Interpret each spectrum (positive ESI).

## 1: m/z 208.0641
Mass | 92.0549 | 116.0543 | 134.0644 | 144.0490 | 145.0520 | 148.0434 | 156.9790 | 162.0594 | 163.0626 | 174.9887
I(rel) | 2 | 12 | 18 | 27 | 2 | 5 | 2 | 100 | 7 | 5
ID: C7H14NO4S+; most likely C7H13NO4S as [M+H]+. No structure assigned. Class: Carboxylic acids and derivatives. It comes off at 160 s.
Annotated peaks: 162.0594: C6H12NO2S+ (CH2O2 lost); 148.0434: C5H10NO2S+ (C2H4O2 lost); 144.0490: C6H10NOS+ (CH2O2 + H2O lost); 134.0644: C5H12NOS+ (C2H2O3 lost); 116.0543: C5H10NS+ (C2H4O4 lost)

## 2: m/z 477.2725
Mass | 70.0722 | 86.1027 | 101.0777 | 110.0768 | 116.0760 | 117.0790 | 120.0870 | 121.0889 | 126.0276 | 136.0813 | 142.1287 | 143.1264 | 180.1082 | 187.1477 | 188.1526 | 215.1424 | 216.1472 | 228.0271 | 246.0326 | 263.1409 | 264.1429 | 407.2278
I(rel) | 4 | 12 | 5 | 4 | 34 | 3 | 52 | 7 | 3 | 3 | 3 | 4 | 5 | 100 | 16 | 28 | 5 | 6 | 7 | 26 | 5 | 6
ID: C24H37N4O6+; most likely C24H36N4O6 as [M+H]+. No structure assigned. Class: Polypeptides. It comes off at 224 s.
Annotated peaks: 407.2278: C20H31N4O5+ (C4H6O lost); 263.1409: C14H19N2O3+; 228.0271: C7H6N3O6+; 187.1477: C14H19+
Structure candidates for C24H36N4O6 [M+H]+, most likely first: CCC(C)C(NC(=O)C(N)C(C)O)C(=O)NC(Cc1ccccc1)C(=O)N1CCCC1C(=O)O (in silico) (13%); CC(C)CC(NC(=O)C(N)C(C)O)C(=O)NC(Cc1ccccc1)C(=O)N1CCCC1C(=O)O (in silico) (8%); something else (79%)

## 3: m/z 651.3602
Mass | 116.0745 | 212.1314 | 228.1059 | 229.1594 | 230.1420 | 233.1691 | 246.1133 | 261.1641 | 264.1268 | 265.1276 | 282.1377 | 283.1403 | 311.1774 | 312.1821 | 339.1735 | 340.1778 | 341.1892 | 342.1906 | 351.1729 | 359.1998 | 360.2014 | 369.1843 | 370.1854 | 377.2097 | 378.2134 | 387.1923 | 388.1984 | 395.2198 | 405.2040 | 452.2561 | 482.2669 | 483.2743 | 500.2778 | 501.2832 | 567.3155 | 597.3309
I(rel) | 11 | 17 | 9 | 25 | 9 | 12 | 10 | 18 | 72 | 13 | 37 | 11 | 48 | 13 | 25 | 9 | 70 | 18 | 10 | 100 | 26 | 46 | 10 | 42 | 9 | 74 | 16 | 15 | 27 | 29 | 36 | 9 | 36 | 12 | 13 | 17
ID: C32H51N4O10+; most likely C32H50N4O10 as [M+H]+. No structure assigned. It comes off at 240 s.
Annotated peaks: 597.3309: C32H45N4O7+ (3 H2O lost); 567.3155: C30H47O10+ (C2H4N4 lost); 500.2778: C27H38N3O6+; 395.2198: C20H31N2O6+; 377.2097: C20H29N2O5+; 369.1843: C21H25N2O4+; 359.1998: C20H27N2O4+; 351.1729: C21H23N2O3+; 311.1774: C19H23N2O2+; 261.1641: C20H21+; 246.1133: C14H16NO3+; 230.1420: C11H20NO4+; 229.1594: C16H21O+
Structure candidates for C32H50N4O10 [M+H]+, most likely first: CC(C)CC(NC(=O)C(Cc1ccccc1)NCC(=O)C(O)C(O)C(O)CO)C(=O)NC(CC(C)C)C(=O)N1CCCC1C(=O)O (in silico) (18%); something else (82%)

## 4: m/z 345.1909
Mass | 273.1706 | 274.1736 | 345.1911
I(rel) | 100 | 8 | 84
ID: C15H30NaO7+; most likely C15H30O7 as [M+Na]+. No structure assigned. It comes off at 245 s.
Structure candidates for C15H30O7 [M+Na]+, most likely first: CC(O)COC(C)COC(C)COC(C)COCCC(=O)O (22%); CC(O)COC(C)COC(C)COC(C)COC(C)C(=O)O (in silico) (12%); CCCCOCCOCCOCCOCCOCCC(=O)O (7%); something else (59%)

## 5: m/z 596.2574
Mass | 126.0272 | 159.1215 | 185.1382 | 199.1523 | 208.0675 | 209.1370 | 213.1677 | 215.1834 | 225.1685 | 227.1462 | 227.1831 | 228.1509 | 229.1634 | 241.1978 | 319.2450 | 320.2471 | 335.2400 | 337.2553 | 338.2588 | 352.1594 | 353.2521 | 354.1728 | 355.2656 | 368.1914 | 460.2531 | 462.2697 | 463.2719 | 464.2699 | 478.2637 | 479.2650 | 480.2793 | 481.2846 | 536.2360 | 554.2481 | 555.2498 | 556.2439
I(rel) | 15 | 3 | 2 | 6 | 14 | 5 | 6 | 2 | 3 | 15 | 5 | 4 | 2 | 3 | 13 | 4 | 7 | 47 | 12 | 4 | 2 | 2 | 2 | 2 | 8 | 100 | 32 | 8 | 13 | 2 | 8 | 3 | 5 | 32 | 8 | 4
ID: C26H46NO10S2+; most likely C26H45NO10S2 as [M+H]+. No structure assigned. It comes off at 256 s.
Annotated peaks: 554.2481: C24H44NO9S2+ (C2H2O lost); 536.2360: C24H42NO8S2+ (C2H4O2 lost); 227.1831: C14H27S+; 213.1677: C13H25S+; 209.1370: C13H21S+; 199.1523: C12H23S+
Structure candidates for C26H45NO10S2 [M+H]+, most likely first: 3-Sulfocholyltaurine, CC(CCC(=O)NCCS(=O)(=O)O)C1CCC2C3C(O)CC4CC(OS(=O)(=O)O)CCC4(C)C3CC(O)C12C (45%); CC(CCC(=O)NCCS(=O)(=O)O)C1CCC2C3C(OS(=O)(=O)O)CC4CC(O)CCC4(C)C3CC(O)C12C (7%); something else (48%)

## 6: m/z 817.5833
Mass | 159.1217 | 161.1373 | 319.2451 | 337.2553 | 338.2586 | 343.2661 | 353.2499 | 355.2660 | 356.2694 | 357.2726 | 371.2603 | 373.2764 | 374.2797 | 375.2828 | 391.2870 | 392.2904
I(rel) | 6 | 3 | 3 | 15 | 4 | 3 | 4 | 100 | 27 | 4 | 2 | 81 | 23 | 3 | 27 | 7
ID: Tentative composition C48H81O10+. It comes off at 311 s.
Annotated peaks: 391.2870: C24H39O4+; 373.2764: C24H37O3+; 355.2660: C24H35O2+; 353.2499: C24H33O2+; 337.2553: C24H33O+
Structure candidates for C24H40O5 [2M+H]+, most likely first: cholic acid, CC(CCC(=O)O)C1CCC2C3C(O)CC4CC(O)CCC4(C)C3CC(O)C12C (30%); something else (70%)

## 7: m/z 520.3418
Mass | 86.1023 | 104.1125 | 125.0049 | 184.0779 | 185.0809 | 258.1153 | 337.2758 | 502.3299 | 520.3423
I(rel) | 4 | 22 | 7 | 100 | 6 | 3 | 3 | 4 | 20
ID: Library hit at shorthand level: LPC 18:2 | C26H50NO7P | [M+H]+. It comes off at 386 s.
Annotated peaks: 520.3423: C26H51NO7P+ (precursor); 502.3299: C26H49NO6P+ (H2O lost); 184.0779: C12H10NO+

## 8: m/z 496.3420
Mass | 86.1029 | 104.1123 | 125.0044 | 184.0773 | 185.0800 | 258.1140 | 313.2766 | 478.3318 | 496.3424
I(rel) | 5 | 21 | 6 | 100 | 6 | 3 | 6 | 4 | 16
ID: Ion formula C24H51NO7P+; adduct and structure open. Class: Glycerophospholipids. It comes off at 399 s.
Annotated peaks: 496.3424: C24H51NO7P+ (precursor); 313.2766: C19H37O3+; 184.0773: C12H10NO+

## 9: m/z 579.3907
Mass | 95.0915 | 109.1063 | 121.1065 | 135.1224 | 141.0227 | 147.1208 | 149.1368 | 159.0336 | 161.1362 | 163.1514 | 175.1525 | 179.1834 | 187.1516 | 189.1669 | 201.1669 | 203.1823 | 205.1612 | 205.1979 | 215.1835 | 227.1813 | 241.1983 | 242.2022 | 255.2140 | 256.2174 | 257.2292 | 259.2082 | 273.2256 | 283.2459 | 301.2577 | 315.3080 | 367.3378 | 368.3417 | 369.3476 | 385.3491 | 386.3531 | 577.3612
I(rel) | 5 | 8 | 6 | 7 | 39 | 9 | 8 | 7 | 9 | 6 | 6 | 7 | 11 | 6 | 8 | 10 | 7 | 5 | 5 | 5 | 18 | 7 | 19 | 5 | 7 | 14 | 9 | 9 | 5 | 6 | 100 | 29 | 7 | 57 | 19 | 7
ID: Ion formula C33H55O8+; adduct and structure open. It comes off at 413 s.
Annotated peaks: 385.3491: C27H45O+; 367.3378: C27H43+; 315.3080: C23H39+; 283.2459: C21H31+; 259.2082: C18H27O+; 257.2292: C19H29+; 255.2140: C19H27+; 241.1983: C18H25+; 227.1813: C17H23+; 205.1979: C15H25+; 205.1612: C14H21O+; 203.1823: C15H23+; 201.1669: C15H21+

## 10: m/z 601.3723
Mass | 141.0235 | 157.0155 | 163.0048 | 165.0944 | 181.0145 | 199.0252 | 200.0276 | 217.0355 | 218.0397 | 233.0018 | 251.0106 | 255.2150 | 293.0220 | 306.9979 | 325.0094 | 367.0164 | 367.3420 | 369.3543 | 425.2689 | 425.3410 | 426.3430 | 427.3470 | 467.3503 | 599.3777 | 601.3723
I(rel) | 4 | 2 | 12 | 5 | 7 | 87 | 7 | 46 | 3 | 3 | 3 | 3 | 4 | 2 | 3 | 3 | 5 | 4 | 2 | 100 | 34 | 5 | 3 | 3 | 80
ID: Ion formula C33H54NaO8+; adduct and structure open. This ion alone may not settle the call. It comes off at 414 s.
Annotated peaks: 601.3723: C33H54NaO8+ (precursor); 425.3410: C27H46NaO2+; 217.0355: C8H9O7+; 199.0252: C8H7O6+; 181.0145: C8H5O5+

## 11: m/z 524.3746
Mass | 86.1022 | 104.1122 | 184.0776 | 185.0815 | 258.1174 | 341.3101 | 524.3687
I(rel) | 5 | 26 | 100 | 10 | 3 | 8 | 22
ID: Ion formula C26H55NO7P+; adduct and structure open. It comes off at 441 s.
Annotated peaks: 524.3687: C26H55NO7P+ (precursor); 184.0776: C12H10NO+

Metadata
Organism or sample type: Mus musculus
MS platform: impact
Run details: treatment: Trypanosoma cruzi infection (CL+Luc); extract: 50% methanol; latitude and longitude as deposited: 32.84 N, 117.26 W; infection phase: post; method: LC-MS C18 positive ESI, maXis Impact; time: day 21 post-infection; health: Chagas disease (infected); material: feces
